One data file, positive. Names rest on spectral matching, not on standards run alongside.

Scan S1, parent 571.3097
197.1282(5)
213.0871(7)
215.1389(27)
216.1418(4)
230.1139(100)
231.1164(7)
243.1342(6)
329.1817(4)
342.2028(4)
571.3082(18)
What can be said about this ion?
C25H43N6O9+; most likely C25H42N6O9 as [M+H]+. No structure assigned. Likely class: Polypeptides. (p = 0.99). Elutes at 3.1 min.
Assigned peaks: 197.1282 C10H17N2O2+ | 215.1389 C10H19N2O3+ | 230.1139 C9H16N3O4+ | 571.3082 C25H43N6O9+ (precursor)
Chance of each structure for C25H42N6O9 [M+H]+: CCC(C)C(NC(=O)C(N)CCC(=O)O)C(=O)NC(C(=O)N1CCCC1C(=O)NC(CC(N)=O)C(=O)O)C(C)C, p=0.49 | other, p=0.51

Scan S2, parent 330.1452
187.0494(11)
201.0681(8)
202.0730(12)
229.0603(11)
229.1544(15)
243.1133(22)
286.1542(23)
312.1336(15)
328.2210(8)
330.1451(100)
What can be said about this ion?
C17H20N3O4+; most likely C17H19N3O4 as [M+H]+. No structure assigned. (p = 0.94). Elutes at 3.2 min.
Assigned peaks: 187.0494 C10H7N2O2+ | 202.0730 C11H10N2O2+• | 229.0603 C12H9N2O3+ | 243.1133 C14H15N2O2+ | 286.1542 C16H20N3O2+ | 312.1336 C17H18N3O3+ | 330.1451 C17H20N3O4+ (precursor)
Chance of each structure for C17H19N3O4 [M+H]+: O=C(O)c1cn(C2CC2)c2cc(N3CCNCC3)c(O)cc2c1=O, p=0.40 | O=C(O)c1cn(C2CC2)c2cc(N3CCNCC3)cc(O)c2c1=O (in silico), p=0.07 | other, p=0.53

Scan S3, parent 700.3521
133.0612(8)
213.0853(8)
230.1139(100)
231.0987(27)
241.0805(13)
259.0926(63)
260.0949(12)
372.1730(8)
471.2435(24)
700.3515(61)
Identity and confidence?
C30H50N7O12+; most likely C30H49N7O12 as [M+H]+. No structure assigned. Likely class: Carboxylic acids and derivatives. (p = 0.96). Elutes at 3.2 min.
Assigned peaks: 133.0612 C4H9N2O3+ | 231.0987 C10H11N6O+ | 700.3515 C30H50N7O12+ (precursor)
Chance of each structure for C30H49N7O12 [M+H]+: CCC(C)C(NC(=O)C(CCC(=O)O)NC(=O)C(N)CCC(=O)O)C(=O)NC(C(=O)N1CCCC1C(=O)NC(CC(N)=O)C(=O)O)C(C)C, p=0.49 | other, p=0.51

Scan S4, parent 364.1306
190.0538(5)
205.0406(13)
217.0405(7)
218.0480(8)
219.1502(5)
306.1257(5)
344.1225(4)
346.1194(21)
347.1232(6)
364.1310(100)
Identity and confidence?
C17H19FN3O5+; most likely C17H18FN3O5 as [M+H]+. No structure assigned. Likely class: Quinolines and derivatives. (p = 0.95). Elutes at 3.4 min.
Assigned peaks: 190.0538 C10H7FN2O+• | 205.0406 C10H6FN2O2+ | 344.1225 C17H18N3O5+ | 346.1194 C17H17FN3O4+ | 364.1310 C17H19FN3O5+ (precursor)

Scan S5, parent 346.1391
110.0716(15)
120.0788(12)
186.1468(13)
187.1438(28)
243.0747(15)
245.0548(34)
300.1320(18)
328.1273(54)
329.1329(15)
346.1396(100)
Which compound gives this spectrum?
Best formula C17H19N3O5 as [M+H]+; not identified further. Elutes at 3.4 min.
Assigned peaks: 110.0716 C5H8N3+ | 243.0747 C13H11N2O3+ | 245.0548 C12H9N2O4+ | 300.1320 C16H18N3O3+ | 328.1273 C17H18N3O4+ | 346.1396 C17H20N3O5+ (precursor)

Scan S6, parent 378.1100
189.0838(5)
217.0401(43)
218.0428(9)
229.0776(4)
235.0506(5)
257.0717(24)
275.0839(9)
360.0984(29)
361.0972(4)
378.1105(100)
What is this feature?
C17H17FN3O6+; most likely C17H16FN3O6 as [M+H]+. No structure assigned. Likely class: Carboxylic acids and derivatives. (p = 0.92). Elutes at 3.7 min.
Assigned peaks: 229.0776 C13H10FN2O+ | 257.0717 C14H10FN2O2+ | 275.0839 C14H12FN2O3+ | 360.0984 C17H15FN3O5+ | 378.1105 C17H17FN3O6+ (precursor)
Chance of each structure for C17H16FN3O6 [M+H]+: O=C(O)CNC(=O)CNc1cc2c(cc1F)c(=O)c(C(=O)O)cn2C1CC1 (in silico), p=0.11 | other, p=0.89

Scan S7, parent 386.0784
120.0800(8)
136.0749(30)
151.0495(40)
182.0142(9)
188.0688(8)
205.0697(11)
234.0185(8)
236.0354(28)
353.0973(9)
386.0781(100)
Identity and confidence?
C16H15F3N3O3S+; most likely C16H14F3N3O3S as [M+H]+. No structure assigned. Likely class: Benzimidazoles. (p = 0.92). Elutes at 3.7 min.
Assigned peaks: 120.0800 C8H10N+ | 136.0749 C8H10NO+ | 151.0495 C7H7N2O2+ | 188.0688 C9H9F3N+ | 236.0354 C9H9F3NOS+ | 353.0973 C16H14F3N3O3+• | 386.0781 C16H15F3N3O3S+ (precursor)
Chance of each structure for C16H14F3N3O3S [M+H]+: Cc1c(OCC(F)(F)F)ccnc1CS(=O)c1nc2ccc(O)cc2[nH]1, p=0.15 | Cc1c(OCC(F)(F)F)ccnc1CSc1nc2c(O)cc(O)cc2[nH]1 (in silico), p=0.08 | other, p=0.77

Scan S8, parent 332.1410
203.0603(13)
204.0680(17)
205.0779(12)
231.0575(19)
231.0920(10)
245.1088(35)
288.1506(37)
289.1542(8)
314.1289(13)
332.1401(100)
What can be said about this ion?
C17H19FN3O3+; most likely C17H18FN3O3 as [M+H]+. No structure assigned. Likely class: Quinolines and derivatives. (p = 1.00). Elutes at 3.7 min.
Assigned peaks: 205.0779 C11H10FN2O+ | 231.0575 C12H8FN2O2+ | 245.1088 C14H14FN2O+ | 288.1506 C16H19FN3O+ | 314.1289 C17H17FN3O2+ | 332.1401 C17H19FN3O3+ (precursor)

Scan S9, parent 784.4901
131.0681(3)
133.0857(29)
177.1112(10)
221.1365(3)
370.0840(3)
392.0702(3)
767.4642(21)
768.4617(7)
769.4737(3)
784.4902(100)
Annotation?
Ion formula C34H74NO18+; adduct and structure open. Likely class: Organooxygen compounds. (p = 0.95). Elutes at 3.9 min.
Assigned peaks: 133.0857 C6H13O3+ | 177.1112 C8H17O4+ | 767.4642 C34H71O18+ | 768.4617 C33H70NO18+ | 784.4902 C34H74NO18+ (precursor)

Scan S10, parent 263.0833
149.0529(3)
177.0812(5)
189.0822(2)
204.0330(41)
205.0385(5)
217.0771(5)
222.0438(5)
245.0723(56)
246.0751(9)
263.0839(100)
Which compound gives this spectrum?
C13H12FN2O3+; most likely C13H11FN2O3 as [M+H]+. No structure assigned. Likely class: Quinolines and derivatives. (p = 1.00). Elutes at 4.0 min.
Assigned peaks: 177.0812 C10H10FN2+ | 189.0822 C11H10FN2+ | 204.0330 C10H5FN2O2+• | 217.0771 C12H10FN2O+ | 245.0723 C13H10FN2O2+ | 263.0839 C13H12FN2O3+ (precursor)
Chance of each structure for C13H11FN2O3 [M+H]+: Nc1cc2c(cc1F)c(=O)c(C(=O)O)cn2C1CC1, p=0.38 | other, p=0.62

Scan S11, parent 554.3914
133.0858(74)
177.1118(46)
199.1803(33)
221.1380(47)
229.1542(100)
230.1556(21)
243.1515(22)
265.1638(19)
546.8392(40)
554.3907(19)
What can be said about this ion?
C28H52N5O6+; most likely C28H51N5O6 as [M+H]+. No structure assigned. (p = 0.91). Elutes at 4.1 min.
Assigned peaks: 199.1803 C11H23N2O+ | 229.1542 C11H21N2O3+ | 265.1638 C12H25O6+ | 554.3907 C28H52N5O6+ (precursor)

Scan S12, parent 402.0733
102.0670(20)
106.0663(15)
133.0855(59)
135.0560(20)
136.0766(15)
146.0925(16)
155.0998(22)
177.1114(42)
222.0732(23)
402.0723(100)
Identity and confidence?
C16H15F3N3O4S+; most likely C16H14F3N3O4S as [M+H]+. No structure assigned. Likely class: Benzimidazoles. (p = 0.90). Elutes at 4.2 min.
Assigned peaks: 106.0663 C4H9FNO+ | 136.0766 C5H11FNO2+ | 146.0925 C5H12N3O2+ | 402.0723 C16H15F3N3O4S+ (precursor)
Chance of each structure for C16H14F3N3O4S [M+H]+: Cc1c(OCC(F)(F)F)ccnc1CS(=O)(=O)c1nc2ccc(O)cc2[nH]1, p=0.50 | Cc1c(OCC(F)(F)F)cc[n+]([O-])c1CS(=O)(=O)c1nc2ccccc2[nH]1, p=0.09 | other, p=0.41

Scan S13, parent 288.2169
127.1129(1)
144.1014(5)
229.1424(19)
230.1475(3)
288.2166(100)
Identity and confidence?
Ion formula C15H30NO4+; adduct and structure open. (p = 1.00). Elutes at 4.4 min.
Assigned peaks: 144.1014 C7H14NO2+ | 229.1424 C12H21O4+ | 288.2166 C15H30NO4+ (precursor)

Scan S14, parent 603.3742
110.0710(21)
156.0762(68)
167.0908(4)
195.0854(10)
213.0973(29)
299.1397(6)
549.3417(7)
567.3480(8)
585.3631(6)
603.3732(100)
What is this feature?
C32H51N4O7+; most likely C32H50N4O7 as [M+H]+. No structure assigned. Likely class: Steroids and steroid derivatives. (p = 0.95). Elutes at 4.4 min.
Assigned peaks: 110.0710 C5H8N3+ | 156.0762 C6H10N3O2+ | 167.0908 C6H15O5+ | 195.0854 C7H15O6+ | 299.1397 C17H19N2O3+ | 549.3417 C32H45N4O4+ | 585.3631 C32H49N4O6+ | 603.3732 C32H51N4O7+ (precursor)
Chance of each structure for C32H50N4O7 [M+H]+: CC(CCC(=O)NCC(=O)NC(Cc1cnc[nH]1)C(=O)O)C1CCC2C3C(O)CC4CC(O)CCC4(C)C3CC(O)C12C (in silico), p=0.13 | CC(CCC(=O)NCC(=O)NC(Cc1cnc[nH]1)C(=O)O)C1CCC2C3C(O)C(O)C4CC(O)CCC4(C)C3CCC12C (in silico), p=0.08 | other, p=0.79

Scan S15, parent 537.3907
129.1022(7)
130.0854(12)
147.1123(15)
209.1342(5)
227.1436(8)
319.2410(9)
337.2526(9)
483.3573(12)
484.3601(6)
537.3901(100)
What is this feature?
Formula C30H52N2O6, ion [M+H]+. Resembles Lys-CA (CC(CCC(=O)NC(CCCCN)C(=O)O)C1CCC2C3C(O)CC4CC(O)CCC4(C)C3CC(O)C12C) but not peak for peak; possibly an isomer. Elutes at 4.4 min.
Assigned peaks: 129.1022 C6H13N2O+ | 130.0854 C6H12NO2+ | 147.1123 C6H15N2O2+ | 227.1436 C16H19O+ | 483.3573 C30H47N2O3+ | 484.3601 C27H50NO6+ | 537.3901 C30H53N2O6+ (precursor)

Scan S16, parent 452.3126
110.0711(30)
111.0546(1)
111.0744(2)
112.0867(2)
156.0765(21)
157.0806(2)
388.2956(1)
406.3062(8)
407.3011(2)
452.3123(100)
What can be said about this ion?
C24H42N3O5+; most likely C24H41N3O5 as [M+H]+. No structure assigned. Likely class: Carboxylic acids and derivatives. (p = 0.93). Elutes at 4.5 min.
Assigned peaks: 110.0711 C5H8N3+ | 112.0867 C5H10N3+ | 156.0765 C6H10N3O2+ | 406.3062 C23H40N3O3+ | 452.3123 C24H42N3O5+ (precursor)
Chance of each structure for C24H41N3O5 [M+H]+: O=C(O)CCCCCCCCCCCCCCCCC(=O)NC(Cc1cnc[nH]1)C(=O)O (in silico), p=0.12 | O=C(CCCCCCCC1OC1CCCCCCCCO)NC(Cc1cnc[nH]1)C(=O)O (in silico), p=0.04 | other, p=0.84

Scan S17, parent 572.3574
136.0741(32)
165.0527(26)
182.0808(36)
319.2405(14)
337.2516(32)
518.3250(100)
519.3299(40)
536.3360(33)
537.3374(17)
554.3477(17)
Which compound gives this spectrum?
Level 3: C33H49NO7 | [M+H]+ | Tyr-CA or isomer | CC(CCC(=O)NC(Cc1ccc(O)cc1)C(=O)O)C1CCC2C3C(O)CC4CC(O)CCC4(C)C3CC(O)C12C. Elutes at 4.6 min.
Assigned peaks: 182.0808 C9H12NO3+ | 319.2405 C24H31+ | 337.2516 C24H33O+ | 518.3250 C33H44NO4+ | 536.3360 C33H46NO5+

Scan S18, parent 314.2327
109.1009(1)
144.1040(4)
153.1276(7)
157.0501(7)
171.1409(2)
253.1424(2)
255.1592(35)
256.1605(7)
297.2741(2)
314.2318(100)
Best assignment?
Ion formula C17H32NO4+; adduct and structure open. Likely class: Fatty Acyls. (p = 1.00). Elutes at 4.7 min.
Assigned peaks: 153.1276 C10H17O+ | 157.0501 C7H9O4+ | 255.1592 C14H23O4+ | 314.2318 C17H32NO4+ (precursor)

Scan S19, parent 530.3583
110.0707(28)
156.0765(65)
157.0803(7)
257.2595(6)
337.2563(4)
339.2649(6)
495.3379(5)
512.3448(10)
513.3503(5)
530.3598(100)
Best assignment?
Ion formula C30H48N3O5+; adduct and structure open. Likely class: Steroids and steroid derivatives. (p = 1.00). Elutes at 4.7 min.
Assigned peaks: 110.0707 C5H8N3+ | 156.0765 C6H10N3O2+ | 257.2595 C15H33N2O+ | 339.2649 C19H35N2O3+ | 512.3448 C30H46N3O4+ | 530.3598 C30H48N3O5+ (precursor)

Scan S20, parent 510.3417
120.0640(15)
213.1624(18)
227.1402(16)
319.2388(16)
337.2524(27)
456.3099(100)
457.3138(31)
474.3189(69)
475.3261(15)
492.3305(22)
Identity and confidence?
Formula C28H47NO7, ion [M+H]+. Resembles Thr-CA (CC(O)C(NC(=O)CCC(C)C1CCC2C3C(O)CC4CC(O)CCC4(C)C3CC(O)C12C)C(=O)O) but not peak for peak; possibly an isomer. Elutes at 4.8 min.
Assigned peaks: 213.1624 C16H21+ | 456.3099 C28H42NO4+ | 474.3189 C28H44NO5+

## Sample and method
Source: Homo sapiens
Acquired on: maXis
Study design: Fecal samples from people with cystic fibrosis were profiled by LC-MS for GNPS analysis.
Clinical group: cystic fibrosis
Material: feces
Title: CF Fecal study
Tags: cystic fibrosis, fecal
